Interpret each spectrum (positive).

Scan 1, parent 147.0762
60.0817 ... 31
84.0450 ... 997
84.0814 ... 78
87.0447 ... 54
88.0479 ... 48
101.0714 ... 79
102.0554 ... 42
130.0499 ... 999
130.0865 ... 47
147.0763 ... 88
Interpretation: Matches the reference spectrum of Glutamine. Formula C5H10N2O3, ion [M+H]+, structure NC(=O)CCC(N)C(=O)O. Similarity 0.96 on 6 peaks. Eluted at 0.3 min. Energy setting: 30.
Peak assignments: m/z 84.0450 C4H6NO+; m/z 101.0714 C4H9N2O+; m/z 102.0554 C4H8NO2+; m/z 130.0499 C5H8NO3+; m/z 147.0763 precursor

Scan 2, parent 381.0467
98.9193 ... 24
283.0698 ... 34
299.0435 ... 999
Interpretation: No confident match or formula. Eluted at 0.3 min. Energy setting: 30.

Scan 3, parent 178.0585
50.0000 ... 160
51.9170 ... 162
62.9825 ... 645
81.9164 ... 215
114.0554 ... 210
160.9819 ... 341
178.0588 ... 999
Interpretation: No annotation. Eluted at 0.4 min. Energy setting: 30.

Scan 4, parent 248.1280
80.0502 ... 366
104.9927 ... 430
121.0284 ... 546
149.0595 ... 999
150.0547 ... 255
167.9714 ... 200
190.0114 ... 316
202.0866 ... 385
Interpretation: Composition C14H18NO3+; not identified further. Eluted at 0.6 min. Energy setting: 30.
Peak assignments: m/z 80.0502 C5H6N+; m/z 121.0284 C7H5O2+; m/z 149.0595 C9H9O2+; m/z 150.0547 C8H8NO2+; m/z 202.0866 C12H12NO2+

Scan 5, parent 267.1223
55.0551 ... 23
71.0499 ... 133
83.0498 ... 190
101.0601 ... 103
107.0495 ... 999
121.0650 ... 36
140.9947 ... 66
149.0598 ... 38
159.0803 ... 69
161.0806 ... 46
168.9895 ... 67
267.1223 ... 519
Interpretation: Composition C14H19O5+; not identified further. Eluted at 0.8 min. Energy setting: 30.
Peak assignments: m/z 71.0499 C4H7O+; m/z 83.0498 C5H7O+; m/z 101.0601 C5H9O2+; m/z 107.0495 C7H7O+; m/z 159.0803 C11H11O+; m/z 161.0806 C7H13O4+; m/z 267.1223 precursor

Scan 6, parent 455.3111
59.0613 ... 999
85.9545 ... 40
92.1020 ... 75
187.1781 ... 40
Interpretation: Composition C24H43N2O6+; not identified further. Another ion of the same compound would help confirm this. Eluted at 0.8 min. Energy setting: 30.
Peak assignments: m/z 59.0613 C2H7N2+

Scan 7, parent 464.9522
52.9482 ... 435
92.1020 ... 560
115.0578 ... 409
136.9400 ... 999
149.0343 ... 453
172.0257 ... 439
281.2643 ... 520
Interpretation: Unknown. Eluted at 0.8 min. Energy setting: 30.

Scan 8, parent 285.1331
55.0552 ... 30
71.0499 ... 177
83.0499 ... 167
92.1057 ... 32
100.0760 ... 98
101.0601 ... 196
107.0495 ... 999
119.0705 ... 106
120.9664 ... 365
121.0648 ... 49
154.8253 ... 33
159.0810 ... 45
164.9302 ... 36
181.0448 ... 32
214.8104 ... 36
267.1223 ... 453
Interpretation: Likely formula C14H20O6 ([M+H]+, ion C14H21O6+). Eluted at 0.8 min. Energy setting: 30.
Peak assignments: m/z 71.0499 C4H7O+; m/z 83.0499 C5H7O+; m/z 101.0601 C5H9O2+; m/z 107.0495 C7H7O+; m/z 119.0705 C5H11O3+; m/z 121.0648 C8H9O+; m/z 159.0810 C11H11O+
Ranked candidates for C14H20O6 [M+H]+: 0.18 O=C(CCc1ccc(O)cc1)OCC(CO)(CO)CO (in silico); 0.82 not listed

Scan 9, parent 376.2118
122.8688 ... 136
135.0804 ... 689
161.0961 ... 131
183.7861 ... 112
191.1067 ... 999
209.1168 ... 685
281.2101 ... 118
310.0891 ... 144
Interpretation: Composition C21H30NO5+; not identified further. Another ion of the same compound would help confirm this. Eluted at 1.0 min. Energy setting: 30.
Peak assignments: m/z 135.0804 C9H11O+; m/z 161.0961 C11H13O+; m/z 191.1067 C12H15O2+

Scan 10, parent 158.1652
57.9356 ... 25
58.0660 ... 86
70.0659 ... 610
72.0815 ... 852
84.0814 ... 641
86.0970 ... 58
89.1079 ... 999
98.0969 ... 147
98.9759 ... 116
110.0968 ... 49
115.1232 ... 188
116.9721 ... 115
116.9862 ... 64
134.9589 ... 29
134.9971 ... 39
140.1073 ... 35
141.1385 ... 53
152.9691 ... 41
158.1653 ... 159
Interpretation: Likely formula C8H19N3 ([M+H]+, ion C8H20N3+). Class: Organonitrogen compounds. Eluted at 1.0 min. Energy setting: 30.
Peak assignments: m/z 58.0660 C3H8N+; m/z 70.0659 C4H8N+; m/z 72.0815 C4H10N+; m/z 84.0814 C5H10N+; m/z 86.0970 C5H12N+; m/z 89.1079 C4H13N2+; m/z 98.0969 C6H12N+; m/z 115.1232 C6H15N2+; m/z 141.1385 C8H17N2+; m/z 158.1653 precursor
Ranked candidates for C8H19N3 [M+H]+: 0.15 NCC=CCNCCCCN (in silico); 0.03 CNCCCNCC=CCN (in silico); 0.82 not listed

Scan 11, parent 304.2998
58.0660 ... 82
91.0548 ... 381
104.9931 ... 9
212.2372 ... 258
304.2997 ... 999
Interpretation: Benzododecinium, CCCCCCCCCCCC[N+](C)(C)Cc1ccccc1 or a close isomer (C21H38N, [M]+). Eluted at 1.1 min. Energy setting: 30.
Peak assignments: m/z 58.0660 C3H8N+; m/z 91.0548 C7H7+; m/z 212.2372 C14H30N+; m/z 304.2997 precursor
Ranked candidates for C21H38N [M]+: 0.97 Benzododecinium, CCCCCCCCCCCC[N+](C)(C)Cc1ccccc1; 0.03 not listed

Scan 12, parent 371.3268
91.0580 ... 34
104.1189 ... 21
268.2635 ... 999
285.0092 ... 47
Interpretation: Composition C21H43N2O3+; not identified further. Eluted at 1.3 min. Energy setting: 30.
Peak assignments: m/z 268.2635 C17H34NO+

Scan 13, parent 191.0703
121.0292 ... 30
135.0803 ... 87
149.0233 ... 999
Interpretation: Composition C11H11O3+; not identified further. Eluted at 1.3 min. Energy setting: 30.
Peak assignments: m/z 135.0803 C9H11O+; m/z 149.0233 C8H5O3+
Ranked candidates for C11H12O4 [M+H-H2O]+: 0.23 2-propoxycarbonylbenzoic acid, CCCOC(=O)c1ccccc1C(=O)O; 0.77 not listed

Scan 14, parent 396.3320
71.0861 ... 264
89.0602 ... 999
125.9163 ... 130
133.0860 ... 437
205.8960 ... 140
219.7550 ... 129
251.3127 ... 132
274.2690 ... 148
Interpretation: Likely formula C20H42O6 ([M+NH4]+, ion C20H46NO6+). Class: Organooxygen compounds. Eluted at 1.3 min. Energy setting: 30.
Peak assignments: m/z 71.0861 C5H11+; m/z 89.0602 C4H9O2+; m/z 133.0860 C6H13O3+
Ranked candidates for C20H42O6 [M+NH4]+: 0.14 2-[2-[2-[2-(2-decoxyethoxy)ethoxy]ethoxy]ethoxy]ethanol, CCCCCCCCCCOCCOCCOCCOCCOCCO; 0.13 CCCCCCCCC(C)OCCOCCOCCOCCOCCO; 0.04 CCCCCCC(C)CCOCCOCCOCCOCCOCCO; 0.03 CCCCCCCC(CC)OCCOCCOCCOCCOCCO; 0.66 not listed

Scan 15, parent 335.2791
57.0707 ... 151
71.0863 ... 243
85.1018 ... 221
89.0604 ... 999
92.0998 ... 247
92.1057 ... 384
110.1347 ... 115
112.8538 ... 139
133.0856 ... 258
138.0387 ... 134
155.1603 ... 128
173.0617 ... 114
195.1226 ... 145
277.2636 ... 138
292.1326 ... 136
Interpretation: Likely formula C18H38O5 ([M+H]+, ion C18H39O5+). Eluted at 1.4 min. Energy setting: 30.
Peak assignments: m/z 57.0707 C4H9+; m/z 71.0863 C5H11+; m/z 85.1018 C6H13+; m/z 195.1226 C8H19O5+
Ranked candidates for C18H38O5 [M+H]+: 0.44 2-[2-[2-(2-decoxyethoxy)ethoxy]ethoxy]ethanol, CCCCCCCCCCOCCOCCOCCOCCO; 0.04 2-[2-[2-[2-(8-methylnonoxy)ethoxy]ethoxy]ethoxy]ethanol, CC(C)CCCCCCCOCCOCCOCCOCCO; 0.04 2-[2-[2-[2-(7-methylnonoxy)ethoxy]ethoxy]ethoxy]ethanol, CCC(C)CCCCCCOCCOCCOCCOCCO; 0.48 not listed

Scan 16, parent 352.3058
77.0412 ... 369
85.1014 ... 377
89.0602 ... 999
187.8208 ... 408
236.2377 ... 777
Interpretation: Composition C18H42NO5+; not identified further. Another ion of the same compound would help confirm this. Eluted at 1.4 min. Energy setting: 30.
Peak assignments: m/z 85.1014 C6H13+; m/z 236.2377 C16H30N+

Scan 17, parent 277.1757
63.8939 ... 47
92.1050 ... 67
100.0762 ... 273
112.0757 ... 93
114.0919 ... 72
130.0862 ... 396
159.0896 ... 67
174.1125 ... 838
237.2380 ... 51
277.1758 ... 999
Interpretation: Best ion formula, uncertain: C12H25N2O5+. Eluted at 1.4 min. Energy setting: 30.
Peak assignments: m/z 100.0762 C5H10NO+; m/z 112.0757 C6H10NO+; m/z 114.0919 C6H12NO+; m/z 130.0862 C6H12NO2+; m/z 174.1125 C8H16NO3+; m/z 277.1758 precursor

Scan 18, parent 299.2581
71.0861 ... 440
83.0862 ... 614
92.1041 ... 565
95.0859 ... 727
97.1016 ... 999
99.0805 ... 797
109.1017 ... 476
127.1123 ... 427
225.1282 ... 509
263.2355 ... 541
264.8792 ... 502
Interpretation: Composition C18H35O3+; not identified further. Eluted at 1.4 min. Energy setting: 30.
Peak assignments: m/z 71.0861 C5H11+; m/z 83.0862 C6H11+; m/z 95.0859 C7H11+; m/z 97.1016 C7H13+; m/z 99.0805 C6H11O+; m/z 109.1017 C8H13+; m/z 127.1123 C8H15O+

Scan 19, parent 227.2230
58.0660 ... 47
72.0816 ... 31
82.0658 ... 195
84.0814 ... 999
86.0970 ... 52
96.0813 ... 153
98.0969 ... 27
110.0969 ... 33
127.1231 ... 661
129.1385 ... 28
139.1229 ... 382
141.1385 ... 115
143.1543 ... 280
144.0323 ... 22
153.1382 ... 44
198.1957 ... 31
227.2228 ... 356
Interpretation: Likely formula C12H26N4 ([M+H]+, ion C12H27N4+). Eluted at 1.4 min. Energy setting: 30.
Peak assignments: m/z 58.0660 C3H8N+; m/z 82.0658 C5H8N+; m/z 84.0814 C5H10N+; m/z 86.0970 C5H12N+; m/z 96.0813 C6H10N+; m/z 127.1231 C7H15N2+; m/z 139.1229 C8H15N2+; m/z 141.1385 C8H17N2+; m/z 143.1543 C8H19N2+; m/z 153.1382 C9H17N2+; m/z 227.2228 precursor
Ranked candidates for C12H26N4 [M+H]+: 0.28 1,5,9,13-tetrazacyclohexadec-13-ene, C1=NCCCNCCCNCCCNCC1; 0.06 2-[4-(1,3-diazinan-2-yl)butyl]-1,3-diazinane, C1CNC(CCCCC2NCCCN2)NC1; 0.05 1,4,8,11-tetrazabicyclo[6.6.2]hexadecane, C1CNCCN2CCCNCCN(C1)CC2; 0.03 1-[4-(1,3-diazinan-2-yl)butyl]-1,3-diazinane, C1CNC(CCCCN2CCCNC2)NC1; 0.58 not listed

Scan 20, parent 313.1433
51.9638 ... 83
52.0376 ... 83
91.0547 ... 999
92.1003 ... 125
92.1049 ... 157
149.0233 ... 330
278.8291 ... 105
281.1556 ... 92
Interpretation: Benzyl butyl phthalate, CCCCOC(=O)c1ccccc1C(=O)OCc1ccccc1 or a close isomer (C19H20O4, [M+H]+). Class: Benzene and substituted derivatives. Eluted at 1.5 min. Energy setting: 30.
Peak assignments: m/z 91.0547 C7H7+; m/z 149.0233 C8H5O3+
Ranked candidates for C19H20O4 [M+H]+: 0.39 Benzyl butyl phthalate, CCCCOC(=O)c1ccccc1C(=O)OCc1ccccc1; 0.61 not listed

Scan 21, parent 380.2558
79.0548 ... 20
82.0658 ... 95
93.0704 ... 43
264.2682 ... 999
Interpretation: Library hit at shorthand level: SPBP 18:1;O2 | C18H38NO5P | [M+H]+. The places of the oxygens and of any double bond are not determined. Eluted at 1.5 min. Energy setting: 30.
Peak assignments: m/z 79.0548 C6H7+; m/z 82.0658 C5H8N+; m/z 93.0704 C7H9+

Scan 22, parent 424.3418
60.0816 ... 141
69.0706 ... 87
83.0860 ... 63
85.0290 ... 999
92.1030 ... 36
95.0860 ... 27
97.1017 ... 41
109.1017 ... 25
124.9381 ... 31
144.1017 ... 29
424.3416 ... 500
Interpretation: Composition C25H46NO4+; not identified further. Eluted at 1.5 min. Energy setting: 30.
Peak assignments: m/z 60.0816 C3H10N+; m/z 69.0706 C5H9+; m/z 83.0860 C6H11+; m/z 85.0290 C4H5O2+; m/z 97.1017 C7H13+; m/z 424.3416 precursor

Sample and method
Sample origin: Homo sapiens
Mass spectrometer: Thermo Q Exactive Orbitrap
Run details: material: cultured CD34+-derived reticulocytes; method: lipidomics, positive mode; extract: MeOH:MeCN:H2O (5:3:2)
Title: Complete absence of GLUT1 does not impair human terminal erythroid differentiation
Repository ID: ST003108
